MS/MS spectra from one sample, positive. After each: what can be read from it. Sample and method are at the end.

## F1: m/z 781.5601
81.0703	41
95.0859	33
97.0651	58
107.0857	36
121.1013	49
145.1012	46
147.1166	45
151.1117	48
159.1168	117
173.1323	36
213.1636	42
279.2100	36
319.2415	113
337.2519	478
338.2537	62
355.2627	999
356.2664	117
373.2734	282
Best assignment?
The ion is C48H77O8+. (p = 1.00). Elutes at 5.3 min.
Peak formulas, by exact mass: 81.0703: C6H9+; 97.0651: C6H9O+; 121.1013: C9H13+; 145.1012: C11H13+; 147.1166: C11H15+; 151.1117: C10H15O+; 159.1168: C12H15+; 213.1636: C16H21+; 319.2415: C24H31+; 337.2519: C24H33O+; 355.2627: C24H35O2+; 373.2734: C24H37O3+
Candidates for C24H38O4 [2M+H]+, with the chance of each: 12alpha-hydroxy-3-oxo-5beta-cholan-24-oate, CC(CCC(=O)O)C1CCC2C3CCC4CC(=O)CCC4(C)C3CC(O)C12C (0.30); 7alpha-hydroxy-3-oxo-5beta-cholan-24-oate, CC(CCC(=O)O)C1CCC2C3C(O)CC4CC(=O)CCC4(C)C3CCC12C (0.21); 6beta-Hydroxy-3-oxo-5beta-cholan-24-oic Acid, CC(CCC(=O)O)C1CCC2C3CC(O)C4CC(=O)CCC4(C)C3CCC12C (0.05); none of these (0.44)

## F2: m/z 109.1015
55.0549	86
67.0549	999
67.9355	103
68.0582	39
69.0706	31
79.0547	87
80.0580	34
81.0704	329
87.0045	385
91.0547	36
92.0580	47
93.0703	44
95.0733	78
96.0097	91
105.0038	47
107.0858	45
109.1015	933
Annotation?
The ion is C8H13+. (p = 1.00). Elutes at 5.2 min.
Peak formulas, by exact mass: 55.0549: C4H7+ loss of C4H6; 67.0549: C5H7+ loss of C3H6; 79.0547: C6H7+ loss of C2H6; 81.0704: C6H9+ loss of C2H4; 93.0703: C7H9+ loss of CH4; 109.1015: precursor

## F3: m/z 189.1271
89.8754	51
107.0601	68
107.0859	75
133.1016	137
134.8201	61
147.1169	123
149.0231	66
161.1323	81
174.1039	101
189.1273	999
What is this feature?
The ion is C13H17O+. (p = 0.90). Elutes at 5.6 min.
Peak formulas, by exact mass: 107.0859: C8H11+ loss of C5H6O; 133.1016: C10H13+ loss of C3H4O; 147.1169: C11H15+ loss of C2H2O; 161.1323: C12H17+ loss of CO; 174.1039: C12H14O+•; 189.1273: precursor
Candidates for C13H16O [M+H]+, with the chance of each: 3-ethyl-6-methyl-3,8a-dihydro-2H-azulen-1-one, CCC1CC(=O)C2C=CC(C)=CC=C12 (0.22); 3-ethyl-8a-methyl-2,3-dihydroazulen-1-one, CCC1CC(=O)C2(C)C=CC=CC=C12 (0.13); 6,7,8-trimethyl-3,4-dihydro-1H-naphthalen-2-one, Cc1cc2c(c(C)c1C)CC(=O)CC2 (0.07); none of these (0.58)

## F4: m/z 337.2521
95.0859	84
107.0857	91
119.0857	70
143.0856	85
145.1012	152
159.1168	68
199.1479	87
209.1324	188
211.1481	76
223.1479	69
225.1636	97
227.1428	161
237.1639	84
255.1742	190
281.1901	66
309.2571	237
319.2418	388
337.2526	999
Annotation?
The ion is C24H33O+. (p = 0.90). Elutes at 5.5 min.
Peak formulas, by exact mass: 95.0859: C7H11+; 107.0857: C8H11+; 119.0857: C9H11+; 143.0856: C11H11+; 145.1012: C11H13+; 159.1168: C12H15+; 199.1479: C15H19+; 209.1324: C16H17+; 211.1481: C16H19+; 223.1479: C17H19+; 225.1636: C17H21+; 227.1428: C16H19O+; 237.1639: C18H21+; 255.1742: C18H23O+ loss of C6H10; 281.1901: C20H25O+ loss of C4H8; 309.2571: C23H33+ loss of CO; 319.2418: C24H31+ loss of H2O; 337.2526: precursor

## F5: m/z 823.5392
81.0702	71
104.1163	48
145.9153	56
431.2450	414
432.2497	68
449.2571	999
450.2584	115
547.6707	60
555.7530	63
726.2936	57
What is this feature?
No annotation. Elutes at 5.2 min.

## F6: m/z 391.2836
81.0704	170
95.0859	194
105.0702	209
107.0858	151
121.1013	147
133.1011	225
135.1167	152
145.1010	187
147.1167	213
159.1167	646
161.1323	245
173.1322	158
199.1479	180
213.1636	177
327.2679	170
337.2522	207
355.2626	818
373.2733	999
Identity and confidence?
Likely formula C24H38O4 ([M+H]+, ion C24H39O4+). (p = 0.81). Elutes at 5.2 min.
Peak formulas, by exact mass: 81.0704: C6H9+; 95.0859: C7H11+; 105.0702: C8H9+; 107.0858: C8H11+; 121.1013: C9H13+; 133.1011: C10H13+; 135.1167: C10H15+; 145.1010: C11H13+; 147.1167: C11H15+; 159.1167: C12H15+; 161.1323: C12H17+; 173.1322: C13H17+; 199.1479: C15H19+; 213.1636: C16H21+; 327.2679: C23H35O+ loss of CH2O2 + H2O; 337.2522: C24H33O+ loss of 3 H2O; 355.2626: C24H35O2+ loss of 2 H2O; 373.2733: C24H37O3+ loss of H2O
Candidates for C24H38O4 [M+H]+, with the chance of each: CC(CCC(=O)O)C1CCC2C3CC(=O)C4CC(O)CCC4(C)C3CCC12C (0.09); 3beta,7beta-Dihydroxychol-5-en-24-oic Acid, CC(CCC(=O)O)C1CCC2C3C(O)C=C4CC(O)CCC4(C)C3CCC12C (0.05); none of these (0.86)

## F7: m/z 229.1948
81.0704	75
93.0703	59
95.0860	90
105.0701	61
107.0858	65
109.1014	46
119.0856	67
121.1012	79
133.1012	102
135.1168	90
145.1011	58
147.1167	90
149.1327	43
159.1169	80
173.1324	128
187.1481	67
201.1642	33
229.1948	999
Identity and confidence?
The ion is C17H25+. (p = 0.99). Elutes at 5.7 min.
Peak formulas, by exact mass: 81.0704: C6H9+; 93.0703: C7H9+; 95.0860: C7H11+; 105.0701: C8H9+; 107.0858: C8H11+; 109.1014: C8H13+; 119.0856: C9H11+; 121.1012: C9H13+; 133.1012: C10H13+ loss of C7H12; 135.1168: C10H15+ loss of C7H10; 145.1011: C11H13+ loss of C6H12; 147.1167: C11H15+ loss of C6H10; 149.1327: C11H17+ loss of C6H8; 159.1169: C12H15+ loss of C5H10; 173.1324: C13H17+ loss of C4H8; 187.1481: C14H19+ loss of C3H6; 201.1642: C15H21+ loss of C2H4; 229.1948: precursor

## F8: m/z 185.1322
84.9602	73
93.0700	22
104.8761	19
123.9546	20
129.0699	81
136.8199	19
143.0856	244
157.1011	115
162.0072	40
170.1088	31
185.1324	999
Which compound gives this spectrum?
The ion is C14H17+. (p = 1.00). Elutes at 5.2 min.
Peak formulas, by exact mass: 93.0700: C7H9+ loss of C7H8; 129.0699: C10H9+ loss of C4H8; 143.0856: C11H11+ loss of C3H6; 157.1011: C12H13+ loss of C2H4; 170.1088: C13H14+•; 185.1324: precursor

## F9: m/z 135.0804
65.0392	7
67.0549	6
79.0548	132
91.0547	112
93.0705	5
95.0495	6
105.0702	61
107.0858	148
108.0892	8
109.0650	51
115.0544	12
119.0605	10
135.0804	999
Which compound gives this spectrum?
The ion is C9H11O+. Possibly formed in the source. (p = 1.00). Elutes at 5.5 min.
Peak formulas, by exact mass: 65.0392: C5H5+ loss of C4H6O; 67.0549: C5H7+ loss of C4H4O; 79.0548: C6H7+ loss of C3H4O; 91.0547: C7H7+ loss of C2H4O; 105.0702: C8H9+ loss of CH2O; 107.0858: C8H11+ loss of CO; 109.0650: C7H9O+ loss of C2H2; 135.0804: precursor

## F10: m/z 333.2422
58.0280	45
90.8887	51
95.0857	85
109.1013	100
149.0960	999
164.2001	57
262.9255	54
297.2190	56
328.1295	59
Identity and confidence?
The ion is C21H33O3+. (p = 1.00). Elutes at 5.4 min.
Peak formulas, by exact mass: 95.0857: C7H11+; 109.1013: C8H13+; 149.0960: C10H13O+
Candidates for C21H32O3 [M+H]+, with the chance of each: C=C1CC23CCC4C(C)(C(=O)O)CCCC4(C)C2CCC1(OC)C3 (0.14); COC(=O)C1(C)CCCC2(C)C3=C(CCC12)C(C(C)C)=C(O)CC3 (0.04); COC1CC2C(=CCC3C(C)(C(=O)O)CCCC23C)C=C1C(C)C (0.04); none of these (0.78)

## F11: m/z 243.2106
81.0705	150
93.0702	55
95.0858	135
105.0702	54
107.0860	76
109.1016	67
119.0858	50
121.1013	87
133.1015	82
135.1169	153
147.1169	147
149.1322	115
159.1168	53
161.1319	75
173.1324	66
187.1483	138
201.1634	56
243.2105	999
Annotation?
The ion is C18H27+. (p = 1.00). Elutes at 5.7 min.
Peak formulas, by exact mass: 81.0705: C6H9+; 93.0702: C7H9+; 95.0858: C7H11+; 105.0702: C8H9+; 107.0860: C8H11+; 109.1016: C8H13+; 119.0858: C9H11+; 121.1013: C9H13+; 133.1015: C10H13+; 135.1169: C10H15+; 147.1169: C11H15+ loss of C7H12; 149.1322: C11H17+ loss of C7H10; 159.1168: C12H15+ loss of C6H12; 161.1319: C12H17+ loss of C6H10; 173.1324: C13H17+ loss of C5H10; 187.1483: C14H19+ loss of C4H8; 201.1634: C15H21+ loss of C3H6; 243.2105: precursor

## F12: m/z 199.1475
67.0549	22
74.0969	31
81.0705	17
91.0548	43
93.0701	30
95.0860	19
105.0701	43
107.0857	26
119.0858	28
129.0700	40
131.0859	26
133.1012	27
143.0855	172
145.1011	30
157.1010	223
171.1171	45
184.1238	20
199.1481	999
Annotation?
The ion is C15H19+. Possibly formed in the source. (p = 1.00). Elutes at 5.2 min.
Peak formulas, by exact mass: 67.0549: C5H7+; 81.0705: C6H9+; 91.0548: C7H7+; 93.0701: C7H9+; 95.0860: C7H11+; 105.0701: C8H9+ loss of C7H10; 107.0857: C8H11+ loss of C7H8; 119.0858: C9H11+ loss of C6H8; 129.0700: C10H9+ loss of C5H10; 131.0859: C10H11+ loss of C5H8; 133.1012: C10H13+ loss of C5H6; 143.0855: C11H11+ loss of C4H8; 145.1011: C11H13+ loss of C4H6; 157.1010: C12H13+ loss of C3H6; 171.1171: C13H15+ loss of C2H4; 199.1481: precursor

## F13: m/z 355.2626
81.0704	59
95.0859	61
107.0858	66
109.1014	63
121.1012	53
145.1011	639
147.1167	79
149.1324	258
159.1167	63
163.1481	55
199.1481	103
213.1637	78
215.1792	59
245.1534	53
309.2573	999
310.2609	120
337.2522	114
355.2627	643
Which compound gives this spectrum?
The ion is C24H35O2+. (p = 1.00). Elutes at 5.4 min.
Peak formulas, by exact mass: 81.0704: C6H9+; 95.0859: C7H11+; 107.0858: C8H11+; 109.1014: C8H13+; 121.1012: C9H13+; 145.1011: C11H13+; 147.1167: C11H15+; 149.1324: C11H17+; 159.1167: C12H15+; 163.1481: C12H19+; 199.1481: C15H19+; 213.1637: C16H21+; 215.1792: C16H23+; 245.1534: C16H21O2+; 309.2573: C23H33+ loss of CH2O2; 337.2522: C24H33O+ loss of H2O; 355.2627: precursor

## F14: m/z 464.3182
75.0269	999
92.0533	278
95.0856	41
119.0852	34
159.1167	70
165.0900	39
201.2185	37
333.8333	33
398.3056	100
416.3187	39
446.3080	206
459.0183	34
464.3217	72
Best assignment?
Likely formula C27H45NO3S ([M+H]+, ion C27H46NO3S+). (p = 0.94). Elutes at 5.4 min.
Peak formulas, by exact mass: 75.0269: C3H7S+; 92.0533: C3H10NS+; 95.0856: C7H11+; 159.1167: C12H15+; 398.3056: C26H40NO2+ loss of CH6OS; 446.3080: C27H44NO2S+ loss of H2O; 464.3217: precursor
Candidates for C27H45NO3S [M+H]+, with the chance of each: CSCCNC(=O)CCC(C)C1CCC2C3C(=O)CC4CC(O)CCC4(C)C3CCC12C (in silico) (0.15); none of these (0.85)

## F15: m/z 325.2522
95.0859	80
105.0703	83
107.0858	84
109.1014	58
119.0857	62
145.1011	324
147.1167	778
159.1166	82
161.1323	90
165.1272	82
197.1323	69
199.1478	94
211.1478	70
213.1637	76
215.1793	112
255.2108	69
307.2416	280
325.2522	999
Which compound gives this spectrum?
The ion is C23H33O+. (p = 0.99). Elutes at 5.5 min.
Peak formulas, by exact mass: 95.0859: C7H11+; 105.0703: C8H9+; 107.0858: C8H11+; 109.1014: C8H13+; 119.0857: C9H11+; 145.1011: C11H13+; 147.1167: C11H15+; 159.1166: C12H15+; 161.1323: C12H17+; 165.1272: C11H17O+; 197.1323: C15H17+; 199.1478: C15H19+; 211.1478: C16H19+; 213.1637: C16H21+; 215.1793: C16H23+; 255.2108: C19H27+ loss of C4H6O; 307.2416: C23H31+ loss of H2O; 325.2522: precursor

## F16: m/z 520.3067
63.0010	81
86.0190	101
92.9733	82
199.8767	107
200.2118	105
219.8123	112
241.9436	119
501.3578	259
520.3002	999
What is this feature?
Unknown. Elutes at 5.3 min.

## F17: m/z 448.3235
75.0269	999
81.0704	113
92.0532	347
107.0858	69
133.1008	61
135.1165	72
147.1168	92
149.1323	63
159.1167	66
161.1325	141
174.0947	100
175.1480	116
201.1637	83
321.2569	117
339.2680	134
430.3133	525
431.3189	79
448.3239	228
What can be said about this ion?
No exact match. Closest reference: Met-HDCA, CSCCC(NC(=O)CCC(C)C1CCC2C3CC(O)C4CC(O)CCC4(C)C3CCC12C)C(=O)O ([M+H-H2O]+ 506.3299), shifted by -58.0055 (-C2H2O2). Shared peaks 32, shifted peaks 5. That gives C27H46NO2S+. The scaffold is a hypothesis. Elutes at 5.3 min.
Peak formulas, by exact mass: 75.0269: C3H7S+; 81.0704: C6H9+; 92.0532: C3H10NS+; 107.0858: C8H11+; 133.1008: C10H13+; 135.1165: C10H15+; 147.1168: C11H15+; 149.1323: C11H17+; 159.1167: C12H15+; 161.1325: C12H17+; 174.0947: C8H16NOS+; 175.1480: C13H19+; 201.1637: C15H21+; 321.2569: C24H33+; 339.2680: C24H35O+; 430.3133: C27H44NOS+ loss of H2O; 448.3239: precursor

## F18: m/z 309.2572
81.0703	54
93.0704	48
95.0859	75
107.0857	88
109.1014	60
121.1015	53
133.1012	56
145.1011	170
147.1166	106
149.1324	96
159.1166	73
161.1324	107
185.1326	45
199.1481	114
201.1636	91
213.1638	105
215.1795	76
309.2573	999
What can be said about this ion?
The ion is C23H33+. This ion alone may not settle the call. (p = 0.95). Elutes at 5.2 min.
Peak formulas, by exact mass: 81.0703: C6H9+; 93.0704: C7H9+; 95.0859: C7H11+; 107.0857: C8H11+; 109.1014: C8H13+; 121.1015: C9H13+; 133.1012: C10H13+; 145.1011: C11H13+; 147.1166: C11H15+; 149.1324: C11H17+; 159.1166: C12H15+; 161.1324: C12H17+; 185.1326: C14H17+; 199.1481: C15H19+; 201.1636: C15H21+; 213.1638: C16H21+ loss of C7H12; 215.1795: C16H23+ loss of C7H10; 309.2573: precursor

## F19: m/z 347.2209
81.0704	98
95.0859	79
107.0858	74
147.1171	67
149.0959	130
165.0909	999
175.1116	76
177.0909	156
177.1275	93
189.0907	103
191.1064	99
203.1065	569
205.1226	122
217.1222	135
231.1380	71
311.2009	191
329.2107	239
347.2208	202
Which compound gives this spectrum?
Likely formula C21H30O4 ([M+H]+, ion C21H31O4+). (p = 0.96). Elutes at 5.5 min.
Peak formulas, by exact mass: 81.0704: C6H9+; 95.0859: C7H11+; 107.0858: C8H11+; 147.1171: C11H15+; 149.0959: C10H13O+; 165.0909: C10H13O2+; 175.1116: C12H15O+; 177.0909: C11H13O2+; 177.1275: C12H17O+; 189.0907: C12H13O2+; 191.1064: C12H15O2+; 203.1065: C13H15O2+; 205.1226: C13H17O2+; 217.1222: C14H17O2+; 231.1380: C15H19O2+; 311.2009: C21H27O2+ loss of 2 H2O; 329.2107: C21H29O3+ loss of H2O; 347.2208: precursor
Candidates for C21H30O4 [M+H]+, with the chance of each: Cc1c(C)c2c(c(C)c1O)C=CC(C)(CCCC(C)CCC(=O)O)O2 (in silico) (0.13); none of these (0.87)

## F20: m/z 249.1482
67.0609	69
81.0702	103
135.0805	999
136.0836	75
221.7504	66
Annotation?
The ion is C15H21O3+. (p = 0.99). Elutes at 5.5 min.
Peak formulas, by exact mass: 81.0702: C6H9+; 135.0805: C9H11O+
Candidates for C15H20O3 [M+H]+, with the chance of each: Cc1ccc2c(c1C)OC(C)(CCC(=O)O)CC2 (0.19); none of these (0.81)

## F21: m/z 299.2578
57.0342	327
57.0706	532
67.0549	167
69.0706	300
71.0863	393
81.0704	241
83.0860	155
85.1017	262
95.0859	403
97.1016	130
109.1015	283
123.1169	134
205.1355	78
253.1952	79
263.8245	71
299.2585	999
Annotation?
The ion is C18H35O3+. (p = 1.00). Elutes at 5.7 min.
Peak formulas, by exact mass: 57.0342: C3H5O+; 57.0706: C4H9+; 67.0549: C5H7+; 69.0706: C5H9+; 71.0863: C5H11+; 81.0704: C6H9+; 83.0860: C6H11+; 85.1017: C6H13+; 95.0859: C7H11+; 97.1016: C7H13+; 109.1015: C8H13+; 123.1169: C9H15+; 299.2585: precursor

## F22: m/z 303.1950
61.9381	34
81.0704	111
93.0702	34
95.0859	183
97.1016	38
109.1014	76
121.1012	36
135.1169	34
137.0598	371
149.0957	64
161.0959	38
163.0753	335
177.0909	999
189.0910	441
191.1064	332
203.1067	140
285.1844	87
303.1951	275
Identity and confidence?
The ion is C19H27O3+. (p = 1.00). Elutes at 5.5 min.
Peak formulas, by exact mass: 81.0704: C6H9+; 95.0859: C7H11+; 109.1014: C8H13+; 137.0598: C8H9O2+; 149.0957: C10H13O+; 163.0753: C10H11O2+; 177.0909: C11H13O2+; 189.0910: C12H13O2+; 191.1064: C12H15O2+; 203.1067: C13H15O2+; 285.1844: C19H25O2+ loss of H2O; 303.1951: precursor

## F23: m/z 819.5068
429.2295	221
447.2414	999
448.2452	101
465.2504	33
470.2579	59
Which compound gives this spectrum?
No annotation. Elutes at 5.3 min.

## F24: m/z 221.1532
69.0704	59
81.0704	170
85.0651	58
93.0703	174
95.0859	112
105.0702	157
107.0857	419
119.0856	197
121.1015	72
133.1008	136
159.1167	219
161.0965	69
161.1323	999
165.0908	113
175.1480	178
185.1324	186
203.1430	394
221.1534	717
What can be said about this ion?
Likely formula C14H20O2 ([M+H]+, ion C14H21O2+). (p = 0.86). Elutes at 5.7 min.
Peak formulas, by exact mass: 69.0704: C5H9+; 81.0704: C6H9+; 85.0651: C5H9O+; 93.0703: C7H9+; 95.0859: C7H11+; 105.0702: C8H9+; 107.0857: C8H11+; 119.0856: C9H11+; 121.1015: C9H13+; 133.1008: C10H13+ loss of C4H8O2; 159.1167: C12H15+ loss of C2H6O2; 161.0965: C11H13O+ loss of C3H8O; 161.1323: C12H17+ loss of C2H4O2; 165.0908: C10H13O2+ loss of C4H8; 175.1480: C13H19+ loss of CH2O2; 185.1324: C14H17+ loss of 2 H2O; 203.1430: C14H19O+ loss of H2O; 221.1534: precursor

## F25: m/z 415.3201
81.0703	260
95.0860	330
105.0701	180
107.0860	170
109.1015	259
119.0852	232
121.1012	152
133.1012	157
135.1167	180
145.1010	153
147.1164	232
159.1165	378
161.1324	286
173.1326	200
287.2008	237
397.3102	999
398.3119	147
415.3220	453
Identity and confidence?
The ion is C27H43O3+. (p = 1.00). Elutes at 5.5 min.
Peak formulas, by exact mass: 81.0703: C6H9+; 95.0860: C7H11+; 105.0701: C8H9+; 107.0860: C8H11+; 109.1015: C8H13+; 119.0852: C9H11+; 121.1012: C9H13+; 133.1012: C10H13+; 135.1167: C10H15+; 145.1010: C11H13+; 147.1164: C11H15+; 159.1165: C12H15+; 161.1324: C12H17+; 173.1326: C13H17+; 287.2008: C19H27O2+; 397.3102: C27H41O2+ loss of H2O; 415.3220: precursor

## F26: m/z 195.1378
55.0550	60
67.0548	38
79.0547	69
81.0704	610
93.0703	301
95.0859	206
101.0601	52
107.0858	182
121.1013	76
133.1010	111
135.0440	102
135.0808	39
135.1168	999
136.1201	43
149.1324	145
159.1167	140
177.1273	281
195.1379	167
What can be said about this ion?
Likely formula C12H18O2 ([M+H]+, ion C12H19O2+). (p = 0.94). Elutes at 5.7 min.
Peak formulas, by exact mass: 55.0550: C4H7+; 79.0547: C6H7+; 81.0704: C6H9+; 93.0703: C7H9+; 95.0859: C7H11+; 101.0601: C5H9O2+ loss of C7H10; 107.0858: C8H11+ loss of C4H8O2; 121.1013: C9H13+ loss of C3H6O2; 133.1010: C10H13+ loss of C2H6O2; 135.1168: C10H15+ loss of C2H4O2; 149.1324: C11H17+ loss of CH2O2; 159.1167: C12H15+ loss of 2 H2O; 177.1273: C12H17O+ loss of H2O; 195.1379: precursor

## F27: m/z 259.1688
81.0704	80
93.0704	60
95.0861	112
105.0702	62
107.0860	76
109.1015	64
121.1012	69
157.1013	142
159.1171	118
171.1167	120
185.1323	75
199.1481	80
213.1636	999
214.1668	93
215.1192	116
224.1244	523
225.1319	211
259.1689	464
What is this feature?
The ion is C17H23O2+. (p = 1.00). Elutes at 5.4 min.
Peak formulas, by exact mass: 81.0704: C6H9+; 93.0704: C7H9+; 95.0861: C7H11+; 105.0702: C8H9+; 107.0860: C8H11+; 109.1015: C8H13+; 121.1012: C9H13+; 157.1013: C12H13+; 159.1171: C12H15+; 171.1167: C13H15+ loss of C4H8O2; 185.1323: C14H17+ loss of C3H6O2; 199.1481: C15H19+ loss of C2H4O2; 213.1636: C16H21+ loss of CH2O2; 259.1689: precursor

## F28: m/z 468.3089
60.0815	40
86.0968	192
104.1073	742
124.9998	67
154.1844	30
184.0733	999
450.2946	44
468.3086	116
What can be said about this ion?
lysophosphatidylcholine; LPC 14:0; C22H46NO7P; [M+H]+. Elutes at 5.6 min.
Peak formulas, by exact mass: 86.0968: C5H12N+; 104.1073: C5H14NO+; 124.9998: C2H6O4P+; 184.0733: C5H15NO4P+; 468.3086: precursor

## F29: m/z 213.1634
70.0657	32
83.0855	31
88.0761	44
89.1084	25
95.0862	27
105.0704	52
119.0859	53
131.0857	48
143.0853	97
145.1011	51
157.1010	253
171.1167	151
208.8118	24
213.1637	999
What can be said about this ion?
Level 4: C16H21+. Elutes at 5.3 min.
Peak formulas, by exact mass: 83.0855: C6H11+; 95.0862: C7H11+; 105.0704: C8H9+; 119.0859: C9H11+ loss of C7H10; 131.0857: C10H11+ loss of C6H10; 143.0853: C11H11+ loss of C5H10; 145.1011: C11H13+ loss of C5H8; 157.1010: C12H13+ loss of C4H8; 171.1167: C13H15+ loss of C3H6; 213.1637: precursor

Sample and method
Organism: Rattus norvegicus
MS platform: Q Exactive
Preparation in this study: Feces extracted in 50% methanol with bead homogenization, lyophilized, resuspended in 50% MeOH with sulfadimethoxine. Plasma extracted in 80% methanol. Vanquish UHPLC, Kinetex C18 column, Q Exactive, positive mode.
Time: time point 3
Sleep: sleep deprivation
Strain: Sprague Dawley
Extract: methanol-water methanol-water (1:1)
Latitude and longitude as deposited: 42.06 N, 87.67 W
Treatment: control diet
Material: feces
Method: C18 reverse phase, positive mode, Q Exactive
Title: ONR Primary - Stool and Plasma
MassIVE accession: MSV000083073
